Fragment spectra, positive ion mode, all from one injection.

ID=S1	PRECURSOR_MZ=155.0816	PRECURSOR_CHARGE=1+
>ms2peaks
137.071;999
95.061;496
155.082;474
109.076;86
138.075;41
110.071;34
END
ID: Composition C7H11N2O2+; not identified further. (p = 1.00). Retention time: 20 s.
Fragment ions: 155.082: C7H11N2O2+ (precursor); 137.071: C7H9N2O+; 109.076: C6H9N2+; 95.061: C5H7N2+

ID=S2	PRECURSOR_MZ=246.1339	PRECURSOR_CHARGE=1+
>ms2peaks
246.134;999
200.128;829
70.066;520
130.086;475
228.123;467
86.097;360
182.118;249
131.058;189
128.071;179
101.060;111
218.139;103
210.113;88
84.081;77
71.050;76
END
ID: Composition C11H20NO5+; not identified further. Class: Carboxylic acids and derivatives. (p = 1.00). Retention time: 23 s.
Fragment ions: 246.134: C11H20NO5+ (precursor); 228.123: C11H18NO4+; 218.139: C10H20NO4+; 210.113: C11H16NO3+; 200.128: C10H18NO3+; 182.118: C10H16NO2+; 130.086: C6H12NO2+; 128.071: C6H10NO2+; 101.060: C5H9O2+; 86.097: C5H12N+; 84.081: C5H10N+; 71.050: C4H7O+; 70.066: C4H8N+

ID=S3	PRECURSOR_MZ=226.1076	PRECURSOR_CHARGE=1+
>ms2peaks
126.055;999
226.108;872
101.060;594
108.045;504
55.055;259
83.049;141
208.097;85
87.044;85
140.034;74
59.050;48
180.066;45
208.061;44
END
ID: Composition C11H16NO4+; not identified further. (p = 1.00). Retention time: 23 s.
Fragment ions: 226.108: C11H16NO4+ (precursor); 208.097: C11H14NO3+; 180.066: C9H10NO3+; 140.034: C6H6NO3+; 126.055: C6H8NO2+; 108.045: C6H6NO+; 101.060: C5H9O2+; 87.044: C4H7O2+; 83.049: C5H7O+; 59.050: C3H7O+; 55.055: C4H7+

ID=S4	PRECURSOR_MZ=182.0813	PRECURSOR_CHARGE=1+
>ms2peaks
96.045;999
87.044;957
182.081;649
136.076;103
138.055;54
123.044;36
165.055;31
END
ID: Composition C9H12NO3+; not identified further. (p = 1.00). Retention time: 20 s.
Fragment ions: 182.081: C9H12NO3+ (precursor); 138.055: C7H8NO2+; 136.076: C8H10NO+; 96.045: C5H6NO+; 87.044: C4H7O2+

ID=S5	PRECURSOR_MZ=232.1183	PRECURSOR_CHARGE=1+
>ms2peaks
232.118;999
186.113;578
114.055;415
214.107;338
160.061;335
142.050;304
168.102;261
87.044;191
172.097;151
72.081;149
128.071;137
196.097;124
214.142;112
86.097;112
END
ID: C10H18NO5+; most likely C10H17NO5 as [M+H]+. No structure assigned. (p = 0.85). Retention time: 21 s.
Fragment ions: 232.118: C10H18NO5+ (precursor); 214.107: C10H16NO4+; 196.097: C10H14NO3+; 186.113: C9H16NO3+; 172.097: C8H14NO3+; 168.102: C9H14NO2+; 160.061: C6H10NO4+; 142.050: C6H8NO3+; 128.071: C6H10NO2+; 114.055: C5H8NO2+; 87.044: C4H7O2+; 86.097: C5H12N+; 72.081: C4H10N+

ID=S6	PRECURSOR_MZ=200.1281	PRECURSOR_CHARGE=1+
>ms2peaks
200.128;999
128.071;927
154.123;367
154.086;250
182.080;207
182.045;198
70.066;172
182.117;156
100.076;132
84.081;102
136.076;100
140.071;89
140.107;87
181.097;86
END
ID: Composition C10H18NO3+; not identified further. (p = 0.99). Retention time: 23 s.
Fragment ions: 200.128: C10H18NO3+ (precursor); 182.117: C10H16NO2+; 154.123: C9H16NO+; 154.086: C8H12NO2+; 140.107: C8H14NO+; 140.071: C7H10NO2+; 136.076: C8H10NO+; 128.071: C6H10NO2+; 100.076: C5H10NO+; 84.081: C5H10N+; 70.066: C4H8N+

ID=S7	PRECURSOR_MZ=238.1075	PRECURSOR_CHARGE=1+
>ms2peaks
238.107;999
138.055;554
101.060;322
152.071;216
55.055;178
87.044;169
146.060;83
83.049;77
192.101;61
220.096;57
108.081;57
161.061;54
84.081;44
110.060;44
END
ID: Composition C12H16NO4+; not identified further. (p = 1.00). Retention time: 22 s.
Fragment ions: 238.107: C12H16NO4+ (precursor); 220.096: C12H14NO3+; 161.061: C10H9O2+; 152.071: C8H10NO2+; 146.060: C9H8NO+; 138.055: C7H8NO2+; 110.060: C6H8NO+; 108.081: C7H10N+; 101.060: C5H9O2+; 87.044: C4H7O2+; 84.081: C5H10N+; 83.049: C5H7O+; 55.055: C4H7+

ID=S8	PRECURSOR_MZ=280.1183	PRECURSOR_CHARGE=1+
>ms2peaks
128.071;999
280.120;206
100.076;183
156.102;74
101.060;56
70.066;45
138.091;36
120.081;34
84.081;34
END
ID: Composition C14H18NO5+; not identified further. (p = 0.98). Retention time: 29 s.
Fragment ions: 280.120: C14H18NO5+ (precursor); 156.102: C8H14NO2+; 128.071: C6H10NO2+; 101.060: C5H9O2+; 100.076: C5H10NO+; 70.066: C4H8N+

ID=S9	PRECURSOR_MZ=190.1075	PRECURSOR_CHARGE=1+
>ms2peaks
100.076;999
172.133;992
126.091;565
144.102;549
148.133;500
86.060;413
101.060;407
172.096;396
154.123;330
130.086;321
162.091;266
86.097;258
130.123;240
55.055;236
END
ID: Composition C8H16NO4+; not identified further. (p = 1.00). Retention time: 32 s.
Fragment ions: 172.096: C8H14NO3+; 144.102: C7H14NO2+; 130.086: C6H12NO2+; 126.091: C7H12NO+; 101.060: C5H9O2+; 100.076: C5H10NO+; 86.097: C5H12N+; 86.060: C4H8NO+; 55.055: C4H7+

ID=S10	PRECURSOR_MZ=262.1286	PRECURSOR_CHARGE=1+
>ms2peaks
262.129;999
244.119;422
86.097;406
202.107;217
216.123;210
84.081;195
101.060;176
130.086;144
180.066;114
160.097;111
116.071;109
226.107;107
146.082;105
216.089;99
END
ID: C11H20NO6+; most likely C11H19NO6 as [M+H]+. No structure assigned. (p = 0.76). Retention time: 21 s.
Fragment ions: 262.129: C11H20NO6+ (precursor); 244.119: C11H18NO5+; 226.107: C11H16NO4+; 216.123: C10H18NO4+; 202.107: C9H16NO4+; 180.066: C9H10NO3+; 160.097: C7H14NO3+; 146.082: C6H12NO3+; 130.086: C6H12NO2+; 116.071: C5H10NO2+; 101.060: C5H9O2+; 86.097: C5H12N+; 84.081: C5H10N+

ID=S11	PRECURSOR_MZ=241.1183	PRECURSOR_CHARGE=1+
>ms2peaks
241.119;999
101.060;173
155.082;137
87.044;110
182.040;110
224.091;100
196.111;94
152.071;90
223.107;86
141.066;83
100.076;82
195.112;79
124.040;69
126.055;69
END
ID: Composition C11H17N2O4+; not identified further. (p = 0.91). Retention time: 23 s.
Fragment ions: 241.119: C11H17N2O4+ (precursor); 223.107: C11H15N2O3+; 195.112: C10H15N2O2+; 155.082: C7H11N2O2+; 152.071: C8H10NO2+; 141.066: C6H9N2O2+; 126.055: C6H8NO2+; 124.040: C6H6NO2+; 101.060: C5H9O2+; 100.076: C5H10NO+; 87.044: C4H7O2+

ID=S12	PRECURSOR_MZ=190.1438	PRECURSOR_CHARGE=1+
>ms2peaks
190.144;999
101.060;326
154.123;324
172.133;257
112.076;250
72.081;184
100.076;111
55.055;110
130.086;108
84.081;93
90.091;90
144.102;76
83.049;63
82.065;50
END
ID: C9H20NO3+; most likely C9H19NO3 as [M+H]+. No structure assigned. (p = 0.99). Retention time: 23 s.
Ranked candidates for C9H19NO3 [M+H]+: CC(O)C(C)NCCCCC(=O)O (in silico) 8%; 5-(4-hydroxybutylamino)pentanoic acid, O=C(O)CCCCNCCCCO 7%; something else 85%
Fragment ions: 190.144: C9H20NO3+ (precursor); 172.133: C9H18NO2+; 154.123: C9H16NO+; 144.102: C7H14NO2+; 130.086: C6H12NO2+; 112.076: C6H10NO+; 101.060: C5H9O2+; 100.076: C5H10NO+; 90.091: C4H12NO+; 84.081: C5H10N+; 83.049: C5H7O+; 82.065: C5H8N+; 72.081: C4H10N+; 55.055: C4H7+

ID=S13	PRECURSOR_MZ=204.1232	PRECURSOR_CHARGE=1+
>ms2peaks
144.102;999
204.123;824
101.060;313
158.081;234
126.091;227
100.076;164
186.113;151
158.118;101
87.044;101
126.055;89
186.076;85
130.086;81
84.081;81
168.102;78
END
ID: Composition C9H18NO4+; not identified further. (p = 1.00). Retention time: 21 s.
Fragment ions: 204.123: C9H18NO4+ (precursor); 186.113: C9H16NO3+; 168.102: C9H14NO2+; 158.118: C8H16NO2+; 158.081: C7H12NO3+; 144.102: C7H14NO2+; 130.086: C6H12NO2+; 126.091: C7H12NO+; 126.055: C6H8NO2+; 101.060: C5H9O2+; 100.076: C5H10NO+; 87.044: C4H7O2+; 84.081: C5H10N+

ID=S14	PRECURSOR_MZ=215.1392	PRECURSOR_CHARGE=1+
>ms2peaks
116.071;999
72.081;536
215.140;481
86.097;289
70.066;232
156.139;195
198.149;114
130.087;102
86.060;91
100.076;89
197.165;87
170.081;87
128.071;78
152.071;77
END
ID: Composition C10H19N2O3+; not identified further. Class: Carboxylic acids and derivatives. (p = 1.00). Retention time: 33 s.
Fragment ions: 215.140: C10H19N2O3+ (precursor); 170.081: C8H12NO3+; 156.139: C9H18NO+; 152.071: C8H10NO2+; 130.087: C6H12NO2+; 128.071: C6H10NO2+; 116.071: C5H10NO2+; 100.076: C5H10NO+; 86.097: C5H12N+; 86.060: C4H8NO+; 72.081: C4H10N+; 70.066: C4H8N+

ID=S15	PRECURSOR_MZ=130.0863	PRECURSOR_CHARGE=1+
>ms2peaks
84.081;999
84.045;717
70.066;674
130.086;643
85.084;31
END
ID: Composition C6H12NO2+; not identified further. Class: Carboxylic acids and derivatives. (p = 1.00). Retention time: 18 s.
Fragment ions: 130.086: C6H12NO2+ (precursor); 84.081: C5H10N+; 84.045: C4H6NO+; 70.066: C4H8N+

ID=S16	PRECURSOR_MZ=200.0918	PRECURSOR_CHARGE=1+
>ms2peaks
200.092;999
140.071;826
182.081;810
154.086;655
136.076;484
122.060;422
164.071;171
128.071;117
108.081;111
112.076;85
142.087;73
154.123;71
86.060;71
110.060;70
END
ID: Composition C9H14NO4+; not identified further. (p = 1.00). Retention time: 29 s.
Fragment ions: 200.092: C9H14NO4+ (precursor); 182.081: C9H12NO3+; 164.071: C9H10NO2+; 154.086: C8H12NO2+; 142.087: C7H12NO2+; 140.071: C7H10NO2+; 136.076: C8H10NO+; 128.071: C6H10NO2+; 122.060: C7H8NO+; 112.076: C6H10NO+; 110.060: C6H8NO+; 108.081: C7H10N+; 86.060: C4H8NO+

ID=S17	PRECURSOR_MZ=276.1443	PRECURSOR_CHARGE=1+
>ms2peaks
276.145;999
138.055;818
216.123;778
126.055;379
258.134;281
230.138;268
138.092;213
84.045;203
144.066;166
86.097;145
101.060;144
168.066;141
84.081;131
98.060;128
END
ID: Composition C12H22NO6+; not identified further. (p = 0.98). Retention time: 23 s.
Fragment ions: 276.145: C12H22NO6+ (precursor); 258.134: C12H20NO5+; 230.138: C11H20NO4+; 216.123: C10H18NO4+; 144.066: C6H10NO3+; 138.092: C8H12NO+; 138.055: C7H8NO2+; 126.055: C6H8NO2+; 101.060: C5H9O2+; 98.060: C5H8NO+; 86.097: C5H12N+; 84.081: C5H10N+; 84.045: C4H6NO+

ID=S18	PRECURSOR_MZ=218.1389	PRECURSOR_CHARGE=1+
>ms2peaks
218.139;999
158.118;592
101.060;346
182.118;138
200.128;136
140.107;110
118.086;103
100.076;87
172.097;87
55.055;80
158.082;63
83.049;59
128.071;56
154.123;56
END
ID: Composition C10H20NO4+; not identified further. (p = 1.00). Retention time: 24 s.
Fragment ions: 218.139: C10H20NO4+ (precursor); 200.128: C10H18NO3+; 182.118: C10H16NO2+; 172.097: C8H14NO3+; 158.118: C8H16NO2+; 158.082: C7H12NO3+; 154.123: C9H16NO+; 140.107: C8H14NO+; 128.071: C6H10NO2+; 118.086: C5H12NO2+; 101.060: C5H9O2+; 100.076: C5H10NO+; 83.049: C5H7O+; 55.055: C4H7+

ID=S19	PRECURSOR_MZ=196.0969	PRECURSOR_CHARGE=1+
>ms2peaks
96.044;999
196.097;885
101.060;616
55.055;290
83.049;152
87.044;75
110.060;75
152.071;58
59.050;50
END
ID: Composition C10H14NO3+; not identified further. (p = 0.99). Retention time: 21 s.
Fragment ions: 196.097: C10H14NO3+ (precursor); 152.071: C8H10NO2+; 110.060: C6H8NO+; 101.060: C5H9O2+; 96.044: C5H6NO+; 87.044: C4H7O2+; 83.049: C5H7O+; 59.050: C3H7O+; 55.055: C4H7+

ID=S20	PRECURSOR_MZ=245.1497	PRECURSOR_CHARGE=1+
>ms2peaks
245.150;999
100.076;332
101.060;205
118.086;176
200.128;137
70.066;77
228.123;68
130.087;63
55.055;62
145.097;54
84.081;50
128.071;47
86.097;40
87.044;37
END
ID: Composition C11H21N2O4+; not identified further. Class: Carboxylic acids and derivatives. (p = 1.00). Retention time: 29 s.
Fragment ions: 245.150: C11H21N2O4+ (precursor); 228.123: C11H18NO4+; 200.128: C10H18NO3+; 145.097: C6H13N2O2+; 130.087: C6H12NO2+; 128.071: C6H10NO2+; 118.086: C5H12NO2+; 101.060: C5H9O2+; 100.076: C5H10NO+; 87.044: C4H7O2+; 86.097: C5H12N+; 84.081: C5H10N+; 70.066: C4H8N+; 55.055: C4H7+

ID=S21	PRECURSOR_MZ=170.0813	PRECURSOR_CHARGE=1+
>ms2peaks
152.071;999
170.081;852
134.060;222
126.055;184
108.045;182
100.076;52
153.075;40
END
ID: Composition C8H12NO3+; not identified further. Class: Pyridines and derivatives. (p = 1.00). Retention time: 17 s.
Fragment ions: 170.081: C8H12NO3+ (precursor); 152.071: C8H10NO2+; 134.060: C8H8NO+; 126.055: C6H8NO2+; 108.045: C6H6NO+; 100.076: C5H10NO+

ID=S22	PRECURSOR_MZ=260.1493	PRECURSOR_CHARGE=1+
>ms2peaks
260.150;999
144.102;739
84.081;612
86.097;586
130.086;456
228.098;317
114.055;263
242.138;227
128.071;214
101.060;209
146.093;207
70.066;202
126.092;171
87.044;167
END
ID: C12H22NO5+; most likely C12H21NO5 as [M+H]+. No structure assigned. Class: Carboxylic acids and derivatives. (p = 0.94). Retention time: 25 s.
Fragment ions: 260.150: C12H22NO5+ (precursor); 144.102: C7H14NO2+; 130.086: C6H12NO2+; 128.071: C6H10NO2+; 126.092: C7H12NO+; 114.055: C5H8NO2+; 101.060: C5H9O2+; 87.044: C4H7O2+; 86.097: C5H12N+; 84.081: C5H10N+; 70.066: C4H8N+

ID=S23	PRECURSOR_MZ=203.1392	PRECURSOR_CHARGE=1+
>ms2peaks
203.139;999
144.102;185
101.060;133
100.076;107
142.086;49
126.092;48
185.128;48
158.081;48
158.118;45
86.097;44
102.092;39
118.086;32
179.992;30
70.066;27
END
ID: Composition C9H19N2O3+; not identified further. (p = 0.99). Retention time: 22 s.
Fragment ions: 203.139: C9H19N2O3+ (precursor); 185.128: C9H17N2O2+; 158.118: C8H16NO2+; 158.081: C7H12NO3+; 144.102: C7H14NO2+; 142.086: C7H12NO2+; 126.092: C7H12NO+; 118.086: C5H12NO2+; 102.092: C5H12NO+; 101.060: C5H9O2+; 100.076: C5H10NO+; 86.097: C5H12N+; 70.066: C4H8N+

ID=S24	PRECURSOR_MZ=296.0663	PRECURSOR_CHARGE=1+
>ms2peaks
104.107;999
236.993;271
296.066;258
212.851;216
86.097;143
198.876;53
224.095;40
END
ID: Best structure, with high confidence: Glycero-3-phosphocholine, C[N+](C)(C)CCOP(=O)([O-])OCC(O)CO (C8H20NO6P, [M+K]+). Class: Glycerophospholipids. (p = 0.90). Retention time: 17 s.
Ranked candidates for C8H20NO6P [M+K]+: Glycero-3-phosphocholine, C[N+](C)(C)CCOP(=O)([O-])OCC(O)CO 90%; something else 10%
Fragment ions: 296.066: C8H20KNO6P+ (precursor); 236.993: C5H11KO6P+; 104.107: C5H14NO+ choline; 86.097: C5H12N+

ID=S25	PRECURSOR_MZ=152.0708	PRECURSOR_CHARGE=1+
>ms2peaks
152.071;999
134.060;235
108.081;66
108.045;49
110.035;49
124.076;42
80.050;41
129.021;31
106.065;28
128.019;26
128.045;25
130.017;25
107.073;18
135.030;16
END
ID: Composition C8H10NO2+; not identified further. (p = 1.00). Retention time: 17 s.
Ranked candidates for C8H11NO3 [M+H-H2O]+: pyridoxine, Cc1ncc(CO)c(CO)c1O 30%; something else 70%
Fragment ions: 152.071: C8H10NO2+ (precursor); 134.060: C8H8NO+; 124.076: C7H10NO+; 108.081: C7H10N+; 108.045: C6H6NO+; 106.065: C7H8N+; 80.050: C5H6N+

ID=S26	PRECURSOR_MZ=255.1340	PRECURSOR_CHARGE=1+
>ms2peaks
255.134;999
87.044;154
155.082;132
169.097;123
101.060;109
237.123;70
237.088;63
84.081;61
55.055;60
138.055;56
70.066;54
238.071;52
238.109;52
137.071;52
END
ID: Tentative composition C12H19N2O4+. (p = 0.81). Retention time: 25 s.
Fragment ions: 255.134: C12H19N2O4+ (precursor); 238.109: C12H16NO4+; 237.123: C12H17N2O3+; 169.097: C8H13N2O2+; 155.082: C7H11N2O2+; 138.055: C7H8NO2+; 137.071: C7H9N2O+; 101.060: C5H9O2+; 87.044: C4H7O2+; 84.081: C5H10N+; 70.066: C4H8N+; 55.055: C4H7+

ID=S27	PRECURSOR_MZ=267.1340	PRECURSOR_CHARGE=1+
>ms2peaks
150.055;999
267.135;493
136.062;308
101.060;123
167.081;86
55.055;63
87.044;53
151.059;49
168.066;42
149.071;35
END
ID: Composition C13H19N2O4+; not identified further. Another ion of the same compound would help confirm this. (p = 0.97). Retention time: 25 s.
Fragment ions: 267.135: C13H19N2O4+ (precursor); 168.066: C8H10NO3+; 167.081: C8H11N2O2+; 150.055: C8H8NO2+; 101.060: C5H9O2+; 87.044: C4H7O2+; 55.055: C4H7+

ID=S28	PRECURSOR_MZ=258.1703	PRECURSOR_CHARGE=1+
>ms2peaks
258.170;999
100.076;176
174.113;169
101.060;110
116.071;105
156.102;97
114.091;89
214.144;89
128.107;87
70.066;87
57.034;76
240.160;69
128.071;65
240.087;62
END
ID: Composition C13H24NO4+; not identified further. (p = 0.93). Retention time: 30 s.
Fragment ions: 258.170: C13H24NO4+ (precursor); 240.160: C13H22NO3+; 214.144: C11H20NO3+; 174.113: C8H16NO3+; 156.102: C8H14NO2+; 128.107: C7H14NO+; 128.071: C6H10NO2+; 116.071: C5H10NO2+; 114.091: C6H12NO+; 101.060: C5H9O2+; 100.076: C5H10NO+; 70.066: C4H8N+; 57.034: C3H5O+

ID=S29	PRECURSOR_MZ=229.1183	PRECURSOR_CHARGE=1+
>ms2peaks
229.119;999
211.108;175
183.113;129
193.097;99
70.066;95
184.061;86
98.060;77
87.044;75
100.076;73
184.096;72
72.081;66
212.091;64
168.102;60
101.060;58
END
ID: Composition C10H17N2O4+; not identified further. (p = 1.00). Retention time: 24 s.
Fragment ions: 229.119: C10H17N2O4+ (precursor); 211.108: C10H15N2O3+; 193.097: C10H13N2O2+; 184.096: C9H14NO3+; 184.061: C8H10NO4+; 183.113: C9H15N2O2+; 168.102: C9H14NO2+; 101.060: C5H9O2+; 100.076: C5H10NO+; 98.060: C5H8NO+; 87.044: C4H7O2+; 72.081: C4H10N+; 70.066: C4H8N+

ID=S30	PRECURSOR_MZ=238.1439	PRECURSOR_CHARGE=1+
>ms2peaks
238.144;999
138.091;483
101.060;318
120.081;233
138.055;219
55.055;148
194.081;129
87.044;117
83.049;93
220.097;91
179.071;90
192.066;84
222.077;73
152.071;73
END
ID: Composition C13H20NO3+; not identified further. (p = 0.98). Retention time: 29 s.
Ranked candidates for C13H19NO3 [M+H]+: 7-Angelylretronecine, CC=C(C)C(=O)OC1CCN2CC=C(CO)C12 7%; CC=C(C)C(=O)OCC1=CCC2CCC(O)N12 4%; something else 89%
Fragment ions: 238.144: C13H20NO3+ (precursor); 194.081: C10H12NO3+; 179.071: C10H11O3+; 152.071: C8H10NO2+; 138.091: C8H12NO+; 138.055: C7H8NO2+; 120.081: C8H10N+; 101.060: C5H9O2+; 87.044: C4H7O2+; 83.049: C5H7O+; 55.055: C4H7+

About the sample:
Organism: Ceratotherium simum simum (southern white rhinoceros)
Mass spectrometer: Q Exactive
Sample: method: C18 reverse phase, positive ESI, Q Exactive; setting: zoo; health: healthy; extract: methanol-water (1:1); latitude and longitude as deposited: 32.88 N, 117.23 W; sex: female; material: feces
Data set: SD Zoo - Rhino fecal samples 2019
Keywords: Rhino, fecal
Accession: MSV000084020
